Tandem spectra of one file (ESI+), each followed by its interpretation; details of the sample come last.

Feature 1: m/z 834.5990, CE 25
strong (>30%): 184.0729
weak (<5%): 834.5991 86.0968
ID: C48H85NO8P+; most likely C48H84NO8P as [M+H]+. No structure assigned. Likely class: Glycerophospholipids. Estimated probability 1.00. Eluted at 9.7 min.
Peaks:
- 834.5991: C48H85NO8P+ (precursor)
- 184.0729: C5H15NO4P+

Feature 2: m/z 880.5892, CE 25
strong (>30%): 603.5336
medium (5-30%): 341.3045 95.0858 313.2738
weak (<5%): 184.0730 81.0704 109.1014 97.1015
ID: [M+NH4]+ of PI 36:2, C45H83O13P (rule-based lipid annotation). Eluted at 9.7 min.
Peaks:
- 603.5336: C39H71O4+
- 341.3045: C21H41O3+
- 313.2738: C19H37O3+
- 95.0858: C7H11+

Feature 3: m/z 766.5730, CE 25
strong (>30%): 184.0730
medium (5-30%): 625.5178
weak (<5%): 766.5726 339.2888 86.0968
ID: Level 3: PC O-36:5 | C44H80NO7P | [M+H]+. Eluted at 9.8 min.
Peaks:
- 766.5726: C44H81NO7P+ (precursor)
- 184.0730: C5H15NO4P+

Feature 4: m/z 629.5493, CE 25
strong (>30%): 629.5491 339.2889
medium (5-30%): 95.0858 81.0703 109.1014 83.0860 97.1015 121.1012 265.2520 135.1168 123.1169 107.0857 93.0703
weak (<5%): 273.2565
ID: Composition C41H73O4+; not identified further. Likely class: Glycerolipids. Estimated probability 0.99. Eluted at 9.8 min.
Peaks:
- 629.5491: C41H73O4+ (precursor)
- 339.2889: C21H39O3+
- 265.2520: C18H33O+
- 135.1168: C10H15+
- 123.1169: C9H15+
- 121.1012: C9H13+
- 109.1014: C8H13+
- 107.0857: C8H11+
- 97.1015: C7H13+
- 95.0858: C7H11+
- 93.0703: C7H9+
- 83.0860: C6H11+
- 81.0703: C6H9+

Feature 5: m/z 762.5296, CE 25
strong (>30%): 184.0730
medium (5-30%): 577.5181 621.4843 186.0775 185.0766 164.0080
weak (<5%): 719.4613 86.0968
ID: C40H77NO10P+; most likely C40H76NO10P as [M+H]+. No structure assigned. Likely class: Glycerophospholipids. Estimated probability 0.95. Eluted at 9.8 min.
Peaks:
- 621.4843: C34H70O7P+
- 577.5181: C37H69O4+
- 184.0730: C5H15NO4P+

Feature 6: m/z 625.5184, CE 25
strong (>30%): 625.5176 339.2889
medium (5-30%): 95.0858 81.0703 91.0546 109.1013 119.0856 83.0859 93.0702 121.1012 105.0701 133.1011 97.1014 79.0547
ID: C41H69O4+; most likely C41H70O5 as [M+H-H2O]+. No structure assigned. Likely class: Glycerolipids. Estimated probability 0.97. Eluted at 9.8 min.
Peaks:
- 625.5176: C41H69O4+ (precursor)
- 339.2889: C21H39O3+
- 133.1011: C10H13+
- 121.1012: C9H13+
- 119.0856: C9H11+
- 109.1013: C8H13+
- 105.0701: C8H9+
- 97.1014: C7H13+
- 95.0858: C7H11+
- 93.0702: C7H9+
- 91.0546: C7H7+
- 83.0859: C6H11+
- 81.0703: C6H9+
- 79.0547: C6H7+

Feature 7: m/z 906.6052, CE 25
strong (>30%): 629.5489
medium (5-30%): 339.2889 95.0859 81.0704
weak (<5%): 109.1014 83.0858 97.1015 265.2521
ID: [M+NH4]+ of PI 38:3, C47H85O13P (rule-based lipid annotation). Eluted at 9.8 min.
Peaks:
- 629.5489: C41H73O4+
- 339.2889: C21H39O3+
- 109.1014: C8H13+
- 95.0859: C7H11+
- 81.0704: C6H9+

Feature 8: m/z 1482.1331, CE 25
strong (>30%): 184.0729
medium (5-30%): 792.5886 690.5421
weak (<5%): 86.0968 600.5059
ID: No confident match or formula. Eluted at 9.8 min.

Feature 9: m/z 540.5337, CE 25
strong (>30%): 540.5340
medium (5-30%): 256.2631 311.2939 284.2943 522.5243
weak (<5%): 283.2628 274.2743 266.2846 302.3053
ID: Composition C34H70NO3+; not identified further. Estimated probability 0.99. Eluted at 9.8 min.
Peaks:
- 540.5340: C34H70NO3+ (precursor)
- 522.5243: C34H68NO2+
- 311.2939: C20H39O2+
- 284.2943: C18H38NO+
- 283.2628: C18H35O2+
- 274.2743: C16H36NO2+
- 256.2631: C16H34NO+

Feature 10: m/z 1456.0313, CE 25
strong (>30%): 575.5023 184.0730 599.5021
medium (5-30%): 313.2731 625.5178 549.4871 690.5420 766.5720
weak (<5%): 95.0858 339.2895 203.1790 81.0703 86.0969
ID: Unassigned. Eluted at 9.8 min.

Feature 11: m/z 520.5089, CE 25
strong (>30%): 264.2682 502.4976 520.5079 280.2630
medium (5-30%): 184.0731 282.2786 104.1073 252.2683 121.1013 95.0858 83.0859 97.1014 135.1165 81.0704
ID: [M+H-H2O]+ of Cer 18:1;O2/16:0, C34H67NO3 (rule-based lipid annotation). Eluted at 9.8 min.
Peaks:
- 520.5079: C34H66NO2+ (precursor)
- 502.4976: C34H64NO+
- 282.2786: C18H36NO+
- 280.2630: C18H34NO+
- 264.2682: C18H34N+
- 252.2683: C17H34N+
- 135.1165: C10H15+
- 121.1013: C9H13+
- 97.1014: C7H13+
- 95.0858: C7H11+
- 83.0859: C6H11+
- 81.0704: C6H9+

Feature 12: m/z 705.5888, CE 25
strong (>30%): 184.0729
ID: Composition C39H82N2O6P+; not identified further. Likely class: Sphingolipids. Estimated probability 1.00. Eluted at 9.8 min.
Peaks:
- 184.0729: C5H15NO4P+

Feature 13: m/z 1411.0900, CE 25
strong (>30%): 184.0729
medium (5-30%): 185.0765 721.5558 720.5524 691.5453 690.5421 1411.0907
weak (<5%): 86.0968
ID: No confident match or formula. Eluted at 9.8 min.

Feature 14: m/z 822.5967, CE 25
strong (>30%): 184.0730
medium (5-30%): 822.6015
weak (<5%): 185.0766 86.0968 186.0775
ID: Composition C47H85NO8P+; not identified further. Estimated probability 0.99. Eluted at 9.8 min.
Peaks:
- 822.6015: C47H85NO8P+ (precursor)
- 184.0730: C5H15NO4P+
- 86.0968: C5H12N+

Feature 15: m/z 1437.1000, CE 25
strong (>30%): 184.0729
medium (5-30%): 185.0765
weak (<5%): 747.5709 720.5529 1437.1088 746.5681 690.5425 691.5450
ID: No confident match or formula. Eluted at 9.8 min.

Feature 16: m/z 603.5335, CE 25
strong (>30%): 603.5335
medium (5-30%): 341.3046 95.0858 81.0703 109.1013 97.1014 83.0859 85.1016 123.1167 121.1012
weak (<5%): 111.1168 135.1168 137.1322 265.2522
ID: Composition C39H71O4+; not identified further. Likely class: Glycerolipids. Estimated probability 0.99. Eluted at 9.8 min.
Peaks:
- 603.5335: C39H71O4+ (precursor)
- 341.3046: C21H41O3+
- 265.2522: C18H33O+
- 137.1322: C10H17+
- 135.1168: C10H15+
- 123.1167: C9H15+
- 121.1012: C9H13+
- 111.1168: C8H15+
- 109.1013: C8H13+
- 97.1014: C7H13+
- 95.0858: C7H11+
- 85.1016: C6H13+
- 83.0859: C6H11+
- 81.0703: C6H9+

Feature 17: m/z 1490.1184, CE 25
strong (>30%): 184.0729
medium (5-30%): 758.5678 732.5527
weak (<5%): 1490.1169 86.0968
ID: Unknown. Eluted at 9.8 min.

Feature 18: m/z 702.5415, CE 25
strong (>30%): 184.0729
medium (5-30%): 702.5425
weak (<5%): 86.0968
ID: Best ion formula, uncertain: C39H77NO7P+. Eluted at 9.8 min.
Peaks:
- 702.5425: C39H77NO7P+ (precursor)
- 184.0729: C5H15NO4P+

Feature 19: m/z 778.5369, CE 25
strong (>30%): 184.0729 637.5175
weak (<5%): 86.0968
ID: Composition C44H77NO8P+; not identified further. Estimated probability 1.00. Eluted at 9.8 min.
Peaks:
- 184.0729: C5H15NO4P+
- 86.0968: C5H12N+

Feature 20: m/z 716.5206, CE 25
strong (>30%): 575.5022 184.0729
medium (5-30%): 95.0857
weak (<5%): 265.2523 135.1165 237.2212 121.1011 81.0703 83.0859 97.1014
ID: Composition C39H75NO8P+; not identified further. Estimated probability 1.00. Eluted at 9.8 min.
Peaks:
- 575.5022: C37H67O4+
- 265.2523: C18H33O+
- 237.2212: C16H29O+
- 184.0729: C5H15NO4P+
- 135.1165: C10H15+
- 95.0857: C7H11+

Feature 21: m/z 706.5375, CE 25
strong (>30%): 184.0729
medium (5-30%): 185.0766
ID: C38H77NO8P+; most likely C38H76NO8P as [M+H]+. No structure assigned. Likely class: Glycerophospholipids. Estimated probability 0.97. Eluted at 9.8 min.
Peaks:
- 184.0729: C5H15NO4P+

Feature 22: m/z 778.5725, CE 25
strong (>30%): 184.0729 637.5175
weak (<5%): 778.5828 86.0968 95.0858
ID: Composition C43H82NNaO7P+; not identified further. Likely class: Glycerophospholipids. Another ion of the same compound would help confirm this. Estimated probability 0.96. Eluted at 9.8 min.

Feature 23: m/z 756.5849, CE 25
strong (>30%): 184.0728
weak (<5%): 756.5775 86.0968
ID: Best ion formula, uncertain: C43H83NO7P+. Eluted at 9.8 min.
Peaks:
- 184.0728: C5H15NO4P+

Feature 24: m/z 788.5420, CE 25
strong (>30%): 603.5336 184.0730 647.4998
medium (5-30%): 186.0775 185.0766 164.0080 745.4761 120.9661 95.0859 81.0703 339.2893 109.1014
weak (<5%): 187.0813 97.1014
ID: Fragments are those of a phosphatidylserine. Mass fits PS 36:2, C42H78NO10P, as [M+H]+. Eluted at 9.8 min.
Peaks:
- 647.4998: C36H72O7P+
- 603.5336: C39H71O4+
- 339.2893: C21H39O3+
- 109.1014: C8H13+
- 97.1014: C7H13+
- 95.0859: C7H11+
- 81.0703: C6H9+

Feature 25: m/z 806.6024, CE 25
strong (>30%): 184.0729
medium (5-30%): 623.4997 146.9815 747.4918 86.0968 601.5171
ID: C47H85NO7P+; most likely C47H84NO7P as [M+H]+. No structure assigned. Likely class: Glycerophospholipids. Estimated probability 0.93. Eluted at 9.8 min.
Peaks:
- 623.4997: C34H72O7P+
- 184.0729: C5H15NO4P+
- 86.0968: C5H12N+

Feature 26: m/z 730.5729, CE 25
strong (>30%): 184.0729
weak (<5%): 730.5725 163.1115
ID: Composition C41H81NO7P+; not identified further. Likely class: Glycerophospholipids. Estimated probability 0.91. Eluted at 9.8 min.
Peaks:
- 730.5725: C41H81NO7P+ (precursor)
- 184.0729: C5H15NO4P+

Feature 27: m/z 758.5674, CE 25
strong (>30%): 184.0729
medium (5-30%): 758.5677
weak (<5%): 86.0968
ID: Lipid PC 34:2 (C42H80NO8P, [M+H]+); chains and positions are not fixed. Estimated probability 0.99. Eluted at 9.8 min.
Peaks:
- 758.5677: C42H81NO8P+ (precursor)
- 184.0729: C5H15NO4P+

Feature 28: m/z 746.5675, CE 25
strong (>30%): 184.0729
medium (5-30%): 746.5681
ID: C41H81NO8P+; most likely C41H80NO8P as [M+H]+. No structure assigned. Likely class: Glycerophospholipids. Estimated probability 0.92. Eluted at 9.8 min.
Peaks:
- 746.5681: C41H81NO8P+ (precursor)
- 184.0729: C5H15NO4P+

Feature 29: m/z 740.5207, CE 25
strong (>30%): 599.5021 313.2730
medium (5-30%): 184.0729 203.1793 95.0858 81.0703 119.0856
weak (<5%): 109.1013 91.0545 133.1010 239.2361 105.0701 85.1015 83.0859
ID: Composition C41H75NO8P+; not identified further. Likely class: Glycerophospholipids. Estimated probability 1.00. Eluted at 9.8 min.
Peaks:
- 599.5021: C39H67O4+
- 313.2730: C19H37O3+
- 239.2361: C16H31O+
- 203.1793: C15H23+
- 184.0729: C5H15NO4P+
- 133.1010: C10H13+
- 119.0856: C9H11+
- 109.1013: C8H13+
- 105.0701: C8H9+
- 95.0858: C7H11+
- 91.0545: C7H7+
- 85.1015: C6H13+
- 81.0703: C6H9+

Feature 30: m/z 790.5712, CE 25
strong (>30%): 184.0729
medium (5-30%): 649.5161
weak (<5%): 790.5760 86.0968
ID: Lipid PC O-38:7 (C46H80NO7P, [M+H]+); chains and positions are not fixed. Estimated probability 0.92. Eluted at 9.8 min.
Peaks:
- 790.5760: C46H81NO7P+ (precursor)
- 649.5161: C36H74O7P+
- 184.0729: C5H15NO4P+

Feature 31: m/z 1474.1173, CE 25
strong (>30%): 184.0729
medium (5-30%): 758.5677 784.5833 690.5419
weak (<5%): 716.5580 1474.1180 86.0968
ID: Unassigned. Eluted at 9.8 min.

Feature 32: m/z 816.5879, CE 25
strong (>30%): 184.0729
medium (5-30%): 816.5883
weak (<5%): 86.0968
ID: C48H83NO7P+; most likely C48H82NO7P as [M+H]+. No structure assigned. Likely class: Glycerophospholipids. Estimated probability 0.94. Eluted at 9.9 min.
Peaks:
- 816.5883: C48H83NO7P+ (precursor)
- 184.0729: C5H15NO4P+

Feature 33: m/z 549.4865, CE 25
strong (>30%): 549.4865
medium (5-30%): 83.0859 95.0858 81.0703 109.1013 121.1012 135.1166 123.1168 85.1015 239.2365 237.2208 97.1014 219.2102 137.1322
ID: C35H65O4+; most likely C35H66O5 as [M+H-H2O]+. No structure assigned. Estimated probability 0.91. Eluted at 9.9 min.
Peaks:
- 549.4865: C35H65O4+ (precursor)
- 239.2365: C16H31O+
- 237.2208: C16H29O+
- 219.2102: C16H27+
- 137.1322: C10H17+
- 135.1166: C10H15+
- 123.1168: C9H15+
- 121.1012: C9H13+
- 109.1013: C8H13+
- 97.1014: C7H13+
- 95.0858: C7H11+
- 85.1015: C6H13+
- 83.0859: C6H11+
- 81.0703: C6H9+

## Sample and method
Source: Homo sapiens
Instrument: ABI Sciex 6600 TripleTOF
Study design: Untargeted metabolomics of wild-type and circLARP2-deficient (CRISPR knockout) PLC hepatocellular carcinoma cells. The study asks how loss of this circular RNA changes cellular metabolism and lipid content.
Genotype: circLARP2 knockout
Strain: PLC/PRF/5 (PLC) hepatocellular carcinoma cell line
Material: Cultured cells
Sample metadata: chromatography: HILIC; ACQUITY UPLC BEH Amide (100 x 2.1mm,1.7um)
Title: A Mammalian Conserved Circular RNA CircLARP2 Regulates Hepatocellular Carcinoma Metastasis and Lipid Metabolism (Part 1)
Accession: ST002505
